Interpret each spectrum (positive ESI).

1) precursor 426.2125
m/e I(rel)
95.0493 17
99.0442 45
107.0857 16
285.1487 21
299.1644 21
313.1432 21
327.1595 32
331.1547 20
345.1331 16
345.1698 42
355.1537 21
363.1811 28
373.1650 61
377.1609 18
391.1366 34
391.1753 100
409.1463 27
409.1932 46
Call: Ion C21H32NO8+, likely [M+NH4]+ of C21H28O8; structure open. (p = 0.94). Retention 5.7 min.
Assigned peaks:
95.0493 = C6H7O+
99.0442 = C5H7O2+
107.0857 = C8H11+
285.1487 = C18H21O3+
299.1644 = C19H23O3+
313.1432 = C19H21O4+
327.1595 = C20H23O4+ loss of CH9NO4
331.1547 = C19H23O5+ loss of C2H9NO3
345.1331 = C19H21O6+ loss of C2H11NO2
345.1698 = C20H25O5+ loss of CH7NO3
355.1537 = C21H23O5+ loss of H9NO3
363.1811 = C20H27O6+ loss of CH5NO2
373.1650 = C21H25O6+ loss of 2 H2O + NH3
377.1609 = C20H25O7+ loss of CH7NO
391.1753 = C21H27O7+ loss of H2O + NH3

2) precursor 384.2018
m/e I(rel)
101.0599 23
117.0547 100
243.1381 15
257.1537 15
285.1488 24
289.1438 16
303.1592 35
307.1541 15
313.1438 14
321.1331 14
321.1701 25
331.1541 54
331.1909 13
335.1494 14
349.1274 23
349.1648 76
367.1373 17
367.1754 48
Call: Ion C19H30NO7+, likely [M+NH4]+ of C19H26O7; structure open. (p = 0.97). Retention 5.8 min.
Assigned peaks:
101.0599 = C5H9O2+
117.0547 = C5H9O3+
243.1381 = C16H19O2+
257.1537 = C17H21O2+
285.1488 = C18H21O3+ loss of CH9NO4
289.1438 = C17H21O4+ loss of C2H9NO3
303.1592 = C18H23O4+ loss of CH7NO3
307.1541 = C17H23O5+ loss of C2H7NO2
313.1438 = C19H21O4+ loss of H9NO3
321.1331 = C17H21O6+ loss of C2H9NO
321.1701 = C18H25O5+ loss of CH5NO2
331.1541 = C19H23O5+ loss of 2 H2O + NH3
335.1494 = C18H23O6+ loss of CH7NO
349.1648 = C19H25O6+ loss of H2O + NH3
367.1754 = C19H27O7+ loss of NH3

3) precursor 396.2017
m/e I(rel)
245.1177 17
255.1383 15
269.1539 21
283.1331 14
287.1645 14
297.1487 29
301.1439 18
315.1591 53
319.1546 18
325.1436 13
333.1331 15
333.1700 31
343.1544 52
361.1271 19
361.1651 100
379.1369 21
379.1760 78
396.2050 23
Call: Ion C20H30NO7+, likely [M+NH4]+ of C20H26O7; structure open. (p = 0.98). Retention 5.9 min.
Assigned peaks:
245.1177 = C15H17O3+
255.1383 = C17H19O2+
269.1539 = C18H21O2+
283.1331 = C18H19O3+
287.1645 = C18H23O3+
297.1487 = C19H21O3+ loss of CH9NO4
301.1439 = C18H21O4+ loss of C2H9NO3
315.1591 = C19H23O4+ loss of CH7NO3
319.1546 = C18H23O5+ loss of C2H7NO2
325.1436 = C20H21O4+ loss of H9NO3
333.1331 = C18H21O6+ loss of C2H9NO
333.1700 = C19H25O5+ loss of CH5NO2
343.1544 = C20H23O5+ loss of 2 H2O + NH3
361.1651 = C20H25O6+ loss of H2O + NH3
379.1760 = C20H27O7+ loss of NH3
396.2050 = C20H30NO7+ (precursor)

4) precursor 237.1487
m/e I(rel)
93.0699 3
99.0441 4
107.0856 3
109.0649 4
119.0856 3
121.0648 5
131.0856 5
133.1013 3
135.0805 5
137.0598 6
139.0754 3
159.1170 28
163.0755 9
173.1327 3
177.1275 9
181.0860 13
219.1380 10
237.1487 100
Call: Ion C14H21O3+, likely [M+H]+ of C14H20O3; structure open. (p = 0.90). Retention 6.0 min.
Assigned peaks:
93.0699 = C7H9+
99.0441 = C5H7O2+
107.0856 = C8H11+
109.0649 = C7H9O+
119.0856 = C9H11+
121.0648 = C8H9O+
131.0856 = C10H11+
135.0805 = C9H11O+
137.0598 = C8H9O2+
139.0754 = C8H11O2+ loss of C6H10O
159.1170 = C12H15+ loss of C2H6O3
163.0755 = C10H11O2+ loss of C4H10O
173.1327 = C13H17+ loss of CH2O2 + H2O
177.1275 = C12H17O+ loss of C2H4O2
181.0860 = C10H13O3+ loss of C4H8
219.1380 = C14H19O2+ loss of H2O
237.1487 = C14H21O3+ (precursor)

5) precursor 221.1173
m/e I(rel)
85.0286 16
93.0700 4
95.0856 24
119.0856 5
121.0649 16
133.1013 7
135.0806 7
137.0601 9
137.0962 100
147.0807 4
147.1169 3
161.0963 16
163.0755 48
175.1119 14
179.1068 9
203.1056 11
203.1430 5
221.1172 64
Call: Composition C13H17O3+; not identified further. (p = 1.00). Retention 6.0 min.
Assigned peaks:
85.0286 = C4H5O2+
93.0700 = C7H9+
95.0856 = C7H11+
119.0856 = C9H11+
121.0649 = C8H9O+
135.0806 = C9H11O+ loss of C4H6O2
137.0601 = C8H9O2+ loss of C5H8O
137.0962 = C9H13O+ loss of C4H4O2
161.0963 = C11H13O+ loss of C2H4O2
163.0755 = C10H11O2+ loss of C3H6O
175.1119 = C12H15O+ loss of CH2O2
179.1068 = C11H15O2+ loss of C2H2O
221.1172 = C13H17O3+ (precursor)

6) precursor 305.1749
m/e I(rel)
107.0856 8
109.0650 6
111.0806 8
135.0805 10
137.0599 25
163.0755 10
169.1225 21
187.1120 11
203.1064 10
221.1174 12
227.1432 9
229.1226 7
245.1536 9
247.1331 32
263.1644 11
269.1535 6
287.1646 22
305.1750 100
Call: Composition C18H25O4+; not identified further. May be an in-source fragment. (p = 0.99). Retention 6.0 min.
Assigned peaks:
107.0856 = C8H11+
109.0650 = C7H9O+
111.0806 = C7H11O+
135.0805 = C9H11O+
137.0599 = C8H9O2+
163.0755 = C10H11O2+
169.1225 = C10H17O2+
187.1120 = C13H15O+
203.1064 = C13H15O2+
221.1174 = C13H17O3+ loss of C5H8O
227.1432 = C16H19O+ loss of C2H6O3
229.1226 = C15H17O2+ loss of C3H8O2
245.1536 = C16H21O2+ loss of C2H4O2
247.1331 = C15H19O3+ loss of C3H6O
263.1644 = C16H23O3+ loss of C2H2O
269.1535 = C18H21O2+ loss of 2 H2O
287.1646 = C18H23O3+ loss of H2O
305.1750 = C18H25O4+ (precursor)

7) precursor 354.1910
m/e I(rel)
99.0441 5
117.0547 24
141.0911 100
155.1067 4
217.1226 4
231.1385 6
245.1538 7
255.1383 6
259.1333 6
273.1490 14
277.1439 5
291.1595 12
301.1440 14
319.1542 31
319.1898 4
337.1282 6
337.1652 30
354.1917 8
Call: Ion C18H28NO6+, likely [M+NH4]+ of C18H24O6; structure open. (p = 0.99). Retention 6.0 min.
Possible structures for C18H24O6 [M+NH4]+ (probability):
CC(O)C1OC(=O)CC2C3(C)CCCC4(C)C(=O)OC(C43)C3OC132 (in silico): 7%
CC1C2OC(=O)C3C(=O)C(C)(O)OC2C2CCCCC2C1(C)C3=O: 6%
not listed: 87%
Assigned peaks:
99.0441 = C5H7O2+
117.0547 = C5H9O3+
141.0911 = C8H13O2+
155.1067 = C9H15O2+
217.1226 = C14H17O2+
231.1385 = C15H19O2+
245.1538 = C16H21O2+
255.1383 = C17H19O2+ loss of CH9NO4
259.1333 = C16H19O3+ loss of C2H9NO3
273.1490 = C17H21O3+ loss of CH7NO3
277.1439 = C16H21O4+ loss of C2H7NO2
291.1595 = C17H23O4+ loss of CH5NO2
301.1440 = C18H21O4+ loss of 2 H2O + NH3
319.1542 = C18H23O5+ loss of H2O + NH3
337.1652 = C18H25O6+ loss of NH3
354.1917 = C18H28NO6+ (precursor)

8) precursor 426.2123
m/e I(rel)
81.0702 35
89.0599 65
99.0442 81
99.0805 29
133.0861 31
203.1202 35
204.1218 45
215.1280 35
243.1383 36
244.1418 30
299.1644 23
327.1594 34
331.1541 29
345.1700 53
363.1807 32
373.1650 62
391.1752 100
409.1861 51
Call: Ion C21H32NO8+, likely [M+NH4]+ of C21H28O8; structure open. (p = 0.95). Retention 6.1 min.
Assigned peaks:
81.0702 = C6H9+
89.0599 = C4H9O2+
99.0442 = C5H7O2+
99.0805 = C6H11O+
215.1280 = C11H19O4+
243.1383 = C16H19O2+
299.1644 = C19H23O3+
327.1594 = C20H23O4+ loss of CH9NO4
331.1541 = C19H23O5+ loss of C2H9NO3
345.1700 = C20H25O5+ loss of CH7NO3
363.1807 = C20H27O6+ loss of CH5NO2
373.1650 = C21H25O6+ loss of 2 H2O + NH3
391.1752 = C21H27O7+ loss of H2O + NH3
409.1861 = C21H29O8+ loss of NH3

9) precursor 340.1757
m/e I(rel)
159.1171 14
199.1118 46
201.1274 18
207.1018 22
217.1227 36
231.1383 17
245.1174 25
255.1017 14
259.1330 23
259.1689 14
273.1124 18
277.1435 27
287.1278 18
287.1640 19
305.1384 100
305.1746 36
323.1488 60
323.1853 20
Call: Ion C17H26NO6+, likely [M+NH4]+ of C17H22O6; structure open. (p = 0.98). Retention 6.1 min.
Assigned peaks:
159.1171 = C12H15+
199.1118 = C14H15O+
201.1274 = C14H17O+
207.1018 = C12H15O3+
217.1227 = C14H17O2+
231.1383 = C15H19O2+
245.1174 = C15H17O3+ loss of C2H9NO3
255.1017 = C16H15O3+ loss of CH11NO3
259.1330 = C16H19O3+ loss of CH7NO3
273.1124 = C16H17O4+ loss of CH9NO2
277.1435 = C16H21O4+ loss of CH5NO2
287.1278 = C17H19O4+ loss of 2 H2O + NH3
305.1384 = C17H21O5+ loss of H2O + NH3
323.1488 = C17H23O6+ loss of NH3

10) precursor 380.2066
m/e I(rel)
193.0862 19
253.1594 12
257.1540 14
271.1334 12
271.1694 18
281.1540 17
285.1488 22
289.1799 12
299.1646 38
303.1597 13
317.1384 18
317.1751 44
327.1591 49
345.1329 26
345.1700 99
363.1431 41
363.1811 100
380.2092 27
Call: Composition C20H30NO6+; not identified further. (p = 1.00). Retention 6.2 min.
Assigned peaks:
193.0862 = C11H13O3+
253.1594 = C18H21O+
257.1540 = C17H21O2+
271.1334 = C17H19O3+
271.1694 = C18H23O2+
281.1540 = C19H21O2+ loss of CH9NO4
285.1488 = C18H21O3+ loss of C2H9NO3
289.1799 = C18H25O3+ loss of C2H5NO3
299.1646 = C19H23O3+ loss of CH7NO3
303.1597 = C18H23O4+ loss of C2H7NO2
317.1384 = C18H21O5+ loss of C2H9NO
317.1751 = C19H25O4+ loss of CH5NO2
327.1591 = C20H23O4+ loss of 2 H2O + NH3
345.1700 = C20H25O5+ loss of H2O + NH3
363.1811 = C20H27O6+ loss of NH3
380.2092 = C20H30NO6+ (precursor)

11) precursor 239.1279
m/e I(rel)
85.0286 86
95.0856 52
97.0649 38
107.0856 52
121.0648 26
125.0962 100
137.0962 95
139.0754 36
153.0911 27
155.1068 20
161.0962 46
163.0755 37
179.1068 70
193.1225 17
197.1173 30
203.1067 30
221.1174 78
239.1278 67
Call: Ion C13H19O4+, likely [M+H]+ of C13H18O4; structure open. (p = 0.96). Retention 6.2 min.
Assigned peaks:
85.0286 = C4H5O2+
95.0856 = C7H11+
97.0649 = C6H9O+
107.0856 = C8H11+
121.0648 = C8H9O+
125.0962 = C8H13O+
137.0962 = C9H13O+
139.0754 = C8H11O2+
153.0911 = C9H13O2+ loss of C4H6O2
155.1068 = C9H15O2+ loss of C4H4O2
161.0962 = C11H13O+ loss of C2H6O3
163.0755 = C10H11O2+ loss of C3H8O2
179.1068 = C11H15O2+ loss of C2H4O2
193.1225 = C12H17O2+ loss of CH2O2
197.1173 = C11H17O3+ loss of C2H2O
203.1067 = C13H15O2+ loss of 2 H2O
221.1174 = C13H17O3+ loss of H2O
239.1278 = C13H19O4+ (precursor)

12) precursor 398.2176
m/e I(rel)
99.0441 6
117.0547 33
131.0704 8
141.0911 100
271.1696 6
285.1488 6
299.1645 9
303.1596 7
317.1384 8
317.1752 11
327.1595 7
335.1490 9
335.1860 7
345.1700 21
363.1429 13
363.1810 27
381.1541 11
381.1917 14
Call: Ion C20H32NO7+, likely [M+NH4]+ of C20H28O7; structure open. (p = 0.94). Retention 6.2 min.
Assigned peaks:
99.0441 = C5H7O2+
117.0547 = C5H9O3+
131.0704 = C6H11O3+
141.0911 = C8H13O2+
271.1696 = C18H23O2+
285.1488 = C18H21O3+
299.1645 = C19H23O3+ loss of CH9NO4
303.1596 = C18H23O4+ loss of C2H9NO3
317.1384 = C18H21O5+ loss of C2H11NO2
317.1752 = C19H25O4+ loss of CH7NO3
327.1595 = C20H23O4+ loss of H9NO3
335.1490 = C18H23O6+ loss of C2H9NO
335.1860 = C19H27O5+ loss of CH5NO2
345.1700 = C20H25O5+ loss of 2 H2O + NH3
363.1810 = C20H27O6+ loss of H2O + NH3
381.1917 = C20H29O7+ loss of NH3

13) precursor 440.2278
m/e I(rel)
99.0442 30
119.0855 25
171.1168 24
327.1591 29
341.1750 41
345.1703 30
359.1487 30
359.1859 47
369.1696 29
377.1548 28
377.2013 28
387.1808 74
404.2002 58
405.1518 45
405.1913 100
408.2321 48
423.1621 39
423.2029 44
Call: Ion C22H34NO8+, likely [M+NH4]+ of C22H30O8; structure open. (p = 0.93). Retention 6.3 min.
Assigned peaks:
99.0442 = C5H7O2+
119.0855 = C9H11+
171.1168 = C13H15+
327.1591 = C20H23O4+
341.1750 = C21H25O4+ loss of CH9NO4
345.1703 = C20H25O5+ loss of C2H9NO3
359.1487 = C20H23O6+ loss of C2H11NO2
359.1859 = C21H27O5+ loss of CH7NO3
369.1696 = C22H25O5+ loss of H9NO3
387.1808 = C22H27O6+ loss of 2 H2O + NH3
405.1913 = C22H29O7+ loss of H2O + NH3
423.2029 = C22H31O8+ loss of NH3

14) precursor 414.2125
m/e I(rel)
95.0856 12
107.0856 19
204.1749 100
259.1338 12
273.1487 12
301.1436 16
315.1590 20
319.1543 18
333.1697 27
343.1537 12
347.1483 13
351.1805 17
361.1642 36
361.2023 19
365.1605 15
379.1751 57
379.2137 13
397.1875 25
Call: Composition C20H32NO8+; not identified further. (p = 1.00). Retention 6.3 min.
Assigned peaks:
95.0856 = C7H11+
107.0856 = C8H11+
204.1749 = C14H22N+
273.1487 = C17H21O3+
301.1436 = C18H21O4+
315.1590 = C19H23O4+ loss of CH9NO4
319.1543 = C18H23O5+ loss of C2H9NO3
333.1697 = C19H25O5+ loss of CH7NO3
343.1537 = C20H23O5+ loss of H9NO3
347.1483 = C19H23O6+ loss of CH9NO2
351.1805 = C19H27O6+ loss of CH5NO2
361.1642 = C20H25O6+ loss of 2 H2O + NH3
365.1605 = C19H25O7+ loss of CH7NO
379.1751 = C20H27O7+ loss of H2O + NH3

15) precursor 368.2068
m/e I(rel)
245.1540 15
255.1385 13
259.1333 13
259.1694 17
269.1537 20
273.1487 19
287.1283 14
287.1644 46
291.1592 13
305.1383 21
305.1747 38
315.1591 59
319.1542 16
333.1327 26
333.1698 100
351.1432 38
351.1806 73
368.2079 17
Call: Ion C19H30NO6+, likely [M+NH4]+ of C19H26O6; structure open. (p = 0.99). Retention 6.4 min.
Assigned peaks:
245.1540 = C16H21O2+
255.1385 = C17H19O2+
259.1333 = C16H19O3+
259.1694 = C17H23O2+
269.1537 = C18H21O2+ loss of CH9NO4
273.1487 = C17H21O3+ loss of C2H9NO3
287.1283 = C17H19O4+ loss of C2H11NO2
287.1644 = C18H23O3+ loss of CH7NO3
291.1592 = C17H23O4+ loss of C2H7NO2
305.1383 = C17H21O5+ loss of C2H9NO
305.1747 = C18H25O4+ loss of CH5NO2
315.1591 = C19H23O4+ loss of 2 H2O + NH3
319.1542 = C18H23O5+ loss of CH7NO
333.1698 = C19H25O5+ loss of H2O + NH3
351.1806 = C19H27O6+ loss of NH3
368.2079 = C19H30NO6+ (precursor)

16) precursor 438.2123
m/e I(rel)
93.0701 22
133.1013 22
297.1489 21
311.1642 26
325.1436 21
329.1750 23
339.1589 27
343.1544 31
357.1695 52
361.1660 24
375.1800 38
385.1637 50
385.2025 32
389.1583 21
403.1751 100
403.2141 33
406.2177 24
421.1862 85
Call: Ion C22H32NO8+, likely [M+NH4]+ of C22H28O8; structure open. (p = 0.96). Retention 6.5 min.
Assigned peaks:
93.0701 = C7H9+
297.1489 = C19H21O3+
311.1642 = C20H23O3+
325.1436 = C20H21O4+
329.1750 = C20H25O4+
339.1589 = C21H23O4+ loss of CH9NO4
343.1544 = C20H23O5+ loss of C2H9NO3
357.1695 = C21H25O5+ loss of CH7NO3
361.1660 = C20H25O6+ loss of C2H7NO2
375.1800 = C21H27O6+ loss of CH5NO2
403.1751 = C22H27O7+ loss of H2O + NH3
421.1862 = C22H29O8+ loss of NH3

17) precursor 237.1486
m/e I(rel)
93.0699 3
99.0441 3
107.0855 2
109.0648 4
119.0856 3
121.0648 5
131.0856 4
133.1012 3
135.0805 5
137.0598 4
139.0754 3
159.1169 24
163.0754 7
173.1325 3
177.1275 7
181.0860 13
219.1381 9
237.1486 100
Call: Ion C14H21O3+, likely [M+H]+ of C14H20O3; structure open. (p = 0.90). Retention 6.5 min.
Assigned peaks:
93.0699 = C7H9+
99.0441 = C5H7O2+
107.0855 = C8H11+
109.0648 = C7H9O+
119.0856 = C9H11+
121.0648 = C8H9O+
131.0856 = C10H11+
135.0805 = C9H11O+
137.0598 = C8H9O2+
139.0754 = C8H11O2+ loss of C6H10O
159.1169 = C12H15+ loss of C2H6O3
163.0754 = C10H11O2+ loss of C4H10O
173.1325 = C13H17+ loss of CH2O2 + H2O
177.1275 = C12H17O+ loss of C2H4O2
181.0860 = C10H13O3+ loss of C4H8
219.1381 = C14H19O2+ loss of H2O
237.1486 = C14H21O3+ (precursor)

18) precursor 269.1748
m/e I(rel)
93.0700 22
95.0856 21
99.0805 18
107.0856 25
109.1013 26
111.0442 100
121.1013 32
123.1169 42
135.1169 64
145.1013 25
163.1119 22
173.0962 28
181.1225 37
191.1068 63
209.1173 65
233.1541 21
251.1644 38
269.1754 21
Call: Ion C15H25O4+, likely [M+H]+ of C15H24O4; structure open. (p = 0.72). Retention 6.5 min.
Assigned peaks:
93.0700 = C7H9+
95.0856 = C7H11+
99.0805 = C6H11O+
107.0856 = C8H11+
109.1013 = C8H13+
111.0442 = C6H7O2+
123.1169 = C9H15+
135.1169 = C10H15+
163.1119 = C11H15O+
173.0962 = C12H13O+ loss of C3H12O3
181.1225 = C11H17O2+ loss of C4H8O2
191.1068 = C12H15O2+ loss of C3H10O2
209.1173 = C12H17O3+ loss of C3H8O
233.1541 = C15H21O2+ loss of 2 H2O
251.1644 = C15H23O3+ loss of H2O
269.1754 = C15H25O4+ (precursor)

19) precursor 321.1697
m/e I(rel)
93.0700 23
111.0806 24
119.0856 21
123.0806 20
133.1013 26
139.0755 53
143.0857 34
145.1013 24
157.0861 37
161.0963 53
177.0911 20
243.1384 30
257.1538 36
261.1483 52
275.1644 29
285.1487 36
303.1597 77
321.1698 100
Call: Composition C18H25O5+; not identified further. (p = 0.99). Retention 6.5 min.
Assigned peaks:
93.0700 = C7H9+
111.0806 = C7H11O+
119.0856 = C9H11+
123.0806 = C8H11O+
139.0755 = C8H11O2+
143.0857 = C11H11+
157.0861 = C8H13O3+
161.0963 = C11H13O+
177.0911 = C11H13O2+
243.1384 = C16H19O2+ loss of C2H6O3
257.1538 = C17H21O2+ loss of CH2O2 + H2O
261.1483 = C16H21O3+ loss of C2H4O2
275.1644 = C17H23O3+ loss of CH2O2
285.1487 = C18H21O3+ loss of 2 H2O
303.1597 = C18H23O4+ loss of H2O
321.1698 = C18H25O5+ (precursor)

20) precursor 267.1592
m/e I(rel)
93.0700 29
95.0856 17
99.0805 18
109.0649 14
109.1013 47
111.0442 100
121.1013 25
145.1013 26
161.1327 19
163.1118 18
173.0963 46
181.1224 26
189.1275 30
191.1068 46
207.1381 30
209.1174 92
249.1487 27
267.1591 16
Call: Composition C15H23O4+; not identified further. (p = 1.00). Retention 6.5 min.
Assigned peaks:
93.0700 = C7H9+
95.0856 = C7H11+
99.0805 = C6H11O+
109.0649 = C7H9O+
109.1013 = C8H13+
111.0442 = C6H7O2+
161.1327 = C12H17+
163.1118 = C11H15O+
173.0963 = C12H13O+ loss of C3H10O3
181.1224 = C11H17O2+ loss of C4H6O2
189.1275 = C13H17O+ loss of C2H6O3
191.1068 = C12H15O2+ loss of C3H8O2
207.1381 = C13H19O2+ loss of C2H4O2
209.1174 = C12H17O3+ loss of C3H6O
249.1487 = C15H21O3+ loss of H2O
267.1591 = C15H23O4+ (precursor)

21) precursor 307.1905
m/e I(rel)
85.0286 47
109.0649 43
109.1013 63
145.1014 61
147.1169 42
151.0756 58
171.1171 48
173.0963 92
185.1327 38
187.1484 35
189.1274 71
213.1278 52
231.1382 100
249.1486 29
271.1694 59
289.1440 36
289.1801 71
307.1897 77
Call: Composition C18H27O4+; not identified further. (p = 0.99). Retention 6.6 min.
Assigned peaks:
85.0286 = C4H5O2+
109.0649 = C7H9O+
109.1013 = C8H13+
147.1169 = C11H15+
151.0756 = C9H11O2+
171.1171 = C13H15+
173.0963 = C12H13O+
185.1327 = C14H17+
187.1484 = C14H19+
189.1274 = C13H17O+
213.1278 = C15H17O+ loss of C3H10O3
231.1382 = C15H19O2+ loss of C3H8O2
249.1486 = C15H21O3+ loss of C3H6O
271.1694 = C18H23O2+ loss of 2 H2O
289.1801 = C18H25O3+ loss of H2O
307.1897 = C18H27O4+ (precursor)

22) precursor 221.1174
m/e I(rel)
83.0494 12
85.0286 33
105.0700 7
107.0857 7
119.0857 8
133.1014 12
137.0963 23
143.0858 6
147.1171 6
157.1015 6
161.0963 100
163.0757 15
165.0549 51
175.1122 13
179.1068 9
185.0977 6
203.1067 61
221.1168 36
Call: Composition C13H17O3+; not identified further. (p = 1.00). Retention 6.6 min.
Assigned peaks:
83.0494 = C5H7O+
85.0286 = C4H5O2+
105.0700 = C8H9+
107.0857 = C8H11+
119.0857 = C9H11+
137.0963 = C9H13O+ loss of C4H4O2
143.0858 = C11H11+ loss of C2H6O3
147.1171 = C11H15+ loss of C2H2O3
157.1015 = C12H13+ loss of CH2O2 + H2O
161.0963 = C11H13O+ loss of C2H4O2
163.0757 = C10H11O2+ loss of C3H6O
165.0549 = C9H9O3+ loss of C4H8
175.1122 = C12H15O+ loss of CH2O2
179.1068 = C11H15O2+ loss of C2H2O
203.1067 = C13H15O2+ loss of H2O
221.1168 = C13H17O3+ (precursor)

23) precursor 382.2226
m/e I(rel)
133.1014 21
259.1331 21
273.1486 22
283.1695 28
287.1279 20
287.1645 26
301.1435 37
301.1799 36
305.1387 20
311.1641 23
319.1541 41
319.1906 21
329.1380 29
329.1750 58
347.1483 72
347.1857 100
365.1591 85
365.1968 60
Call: Ion C20H32NO6+, likely [M+NH4]+ of C20H28O6; structure open. (p = 0.97). Retention 6.6 min.
Assigned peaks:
273.1486 = C17H21O3+
283.1695 = C19H23O2+ loss of CH9NO4
287.1279 = C17H19O4+ loss of C3H13NO2
287.1645 = C18H23O3+ loss of C2H9NO3
301.1435 = C18H21O4+ loss of C2H11NO2
301.1799 = C19H25O3+ loss of CH7NO3
305.1387 = C17H21O5+ loss of C3H11NO
311.1641 = C20H23O3+ loss of H9NO3
319.1541 = C18H23O5+ loss of C2H9NO
319.1906 = C19H27O4+ loss of CH5NO2
329.1750 = C20H25O4+ loss of 2 H2O + NH3
347.1857 = C20H27O5+ loss of H2O + NH3
365.1968 = C20H29O6+ loss of NH3

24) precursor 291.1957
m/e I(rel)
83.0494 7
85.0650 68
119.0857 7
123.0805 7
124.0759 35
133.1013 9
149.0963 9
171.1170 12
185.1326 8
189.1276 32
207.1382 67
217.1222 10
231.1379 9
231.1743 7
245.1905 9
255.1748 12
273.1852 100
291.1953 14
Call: Composition C18H27O3+; not identified further. (p = 1.00). Retention 6.6 min.
Assigned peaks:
83.0494 = C5H7O+
85.0650 = C5H9O+
119.0857 = C9H11+
123.0805 = C8H11O+
149.0963 = C10H13O+
171.1170 = C13H15+
185.1326 = C14H17+
189.1276 = C13H17O+
207.1382 = C13H19O2+ loss of C5H8O
217.1222 = C14H17O2+ loss of C4H10O
231.1379 = C15H19O2+ loss of C3H8O
231.1743 = C16H23O+ loss of C2H4O2
245.1905 = C17H25O+ loss of CH2O2
255.1748 = C18H23O+ loss of 2 H2O
273.1852 = C18H25O2+ loss of H2O
291.1953 = C18H27O3+ (precursor)

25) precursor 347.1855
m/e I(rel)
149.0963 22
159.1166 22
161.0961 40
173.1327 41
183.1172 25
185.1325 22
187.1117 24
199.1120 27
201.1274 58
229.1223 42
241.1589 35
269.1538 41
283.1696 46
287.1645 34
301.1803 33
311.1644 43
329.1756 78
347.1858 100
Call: Composition C20H27O5+; not identified further. (p = 1.00). Retention 6.7 min.
Assigned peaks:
149.0963 = C10H13O+
159.1166 = C12H15+
161.0961 = C11H13O+
173.1327 = C13H17+
183.1172 = C14H15+
185.1325 = C14H17+
187.1117 = C13H15O+
199.1120 = C14H15O+
201.1274 = C14H17O+
229.1223 = C15H17O2+
241.1589 = C17H21O+
269.1538 = C18H21O2+ loss of C2H6O3
283.1696 = C19H23O2+ loss of CH2O2 + H2O
287.1645 = C18H23O3+ loss of C2H4O2
301.1803 = C19H25O3+ loss of CH2O2
311.1644 = C20H23O3+ loss of 2 H2O
329.1756 = C20H25O4+ loss of H2O
347.1858 = C20H27O5+ (precursor)

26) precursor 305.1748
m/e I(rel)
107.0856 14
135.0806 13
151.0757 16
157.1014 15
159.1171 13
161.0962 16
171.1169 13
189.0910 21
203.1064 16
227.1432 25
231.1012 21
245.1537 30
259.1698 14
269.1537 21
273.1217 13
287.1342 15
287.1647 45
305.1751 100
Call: Composition C18H25O4+; not identified further. (p = 1.00). Retention 6.7 min.
Assigned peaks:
107.0856 = C8H11+
135.0806 = C9H11O+
151.0757 = C9H11O2+
157.1014 = C12H13+
159.1171 = C12H15+
161.0962 = C11H13O+
171.1169 = C13H15+
189.0910 = C12H13O2+
203.1064 = C13H15O2+
227.1432 = C16H19O+ loss of C2H6O3
231.1012 = C14H15O3+ loss of C4H10O
245.1537 = C16H21O2+ loss of C2H4O2
259.1698 = C17H23O2+ loss of CH2O2
269.1537 = C18H21O2+ loss of 2 H2O
287.1647 = C18H23O3+ loss of H2O
305.1751 = C18H25O4+ (precursor)

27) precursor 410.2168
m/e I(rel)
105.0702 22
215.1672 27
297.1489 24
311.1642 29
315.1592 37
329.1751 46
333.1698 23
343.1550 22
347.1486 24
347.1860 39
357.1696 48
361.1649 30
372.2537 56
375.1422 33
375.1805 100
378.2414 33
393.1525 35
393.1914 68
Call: Composition C21H32NO7+; not identified further. (p = 0.91). Retention 6.7 min.
Assigned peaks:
105.0702 = C8H9+
215.1672 = C15H21N+•
297.1489 = C19H21O3+
311.1642 = C20H23O3+ loss of CH9NO4
315.1592 = C19H23O4+ loss of C2H9NO3
329.1751 = C20H25O4+ loss of CH7NO3
333.1698 = C19H25O5+ loss of C2H7NO2
343.1550 = C20H23O5+ loss of CH9NO2
347.1486 = C19H23O6+ loss of C2H9NO
347.1860 = C20H27O5+ loss of CH5NO2
357.1696 = C21H25O5+ loss of 2 H2O + NH3
361.1649 = C20H25O6+ loss of CH7NO
375.1805 = C21H27O6+ loss of H2O + NH3
393.1914 = C21H29O7+ loss of NH3

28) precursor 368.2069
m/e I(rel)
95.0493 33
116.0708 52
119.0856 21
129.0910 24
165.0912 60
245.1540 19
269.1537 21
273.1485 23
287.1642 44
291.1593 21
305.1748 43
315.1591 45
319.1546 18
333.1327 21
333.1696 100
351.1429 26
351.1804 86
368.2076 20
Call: Composition C19H30NO6+; not identified further. (p = 1.00). Retention 6.8 min.
Assigned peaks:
95.0493 = C6H7O+
119.0856 = C9H11+
129.0910 = C7H13O2+
165.0912 = C10H13O2+
245.1540 = C16H21O2+
269.1537 = C18H21O2+ loss of CH9NO4
273.1485 = C17H21O3+ loss of C2H9NO3
287.1642 = C18H23O3+ loss of CH7NO3
291.1593 = C17H23O4+ loss of C2H7NO2
305.1748 = C18H25O4+ loss of CH5NO2
315.1591 = C19H23O4+ loss of 2 H2O + NH3
319.1546 = C18H23O5+ loss of CH7NO
333.1696 = C19H25O5+ loss of H2O + NH3
351.1804 = C19H27O6+ loss of NH3
368.2076 = C19H30NO6+ (precursor)

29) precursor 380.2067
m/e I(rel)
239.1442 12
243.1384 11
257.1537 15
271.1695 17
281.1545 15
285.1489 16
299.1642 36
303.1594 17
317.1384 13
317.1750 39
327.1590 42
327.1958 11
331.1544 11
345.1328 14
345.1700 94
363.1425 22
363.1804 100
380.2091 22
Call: Ion C20H30NO6+, likely [M+NH4]+ of C20H26O6; structure open. (p = 0.98). Retention 6.8 min.
Assigned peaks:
239.1442 = C17H19O+
243.1384 = C16H19O2+
257.1537 = C17H21O2+
271.1695 = C18H23O2+
281.1545 = C19H21O2+ loss of CH9NO4
285.1489 = C18H21O3+ loss of C2H9NO3
299.1642 = C19H23O3+ loss of CH7NO3
303.1594 = C18H23O4+ loss of C2H7NO2
317.1384 = C18H21O5+ loss of C2H9NO
317.1750 = C19H25O4+ loss of CH5NO2
327.1590 = C20H23O4+ loss of 2 H2O + NH3
331.1544 = C19H23O5+ loss of CH7NO
345.1700 = C20H25O5+ loss of H2O + NH3
363.1804 = C20H27O6+ loss of NH3
380.2091 = C20H30NO6+ (precursor)

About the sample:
Source given for the study: Ocean Environmental Samples
Acquired on: Q Exactive
Method: Q Exactive
Data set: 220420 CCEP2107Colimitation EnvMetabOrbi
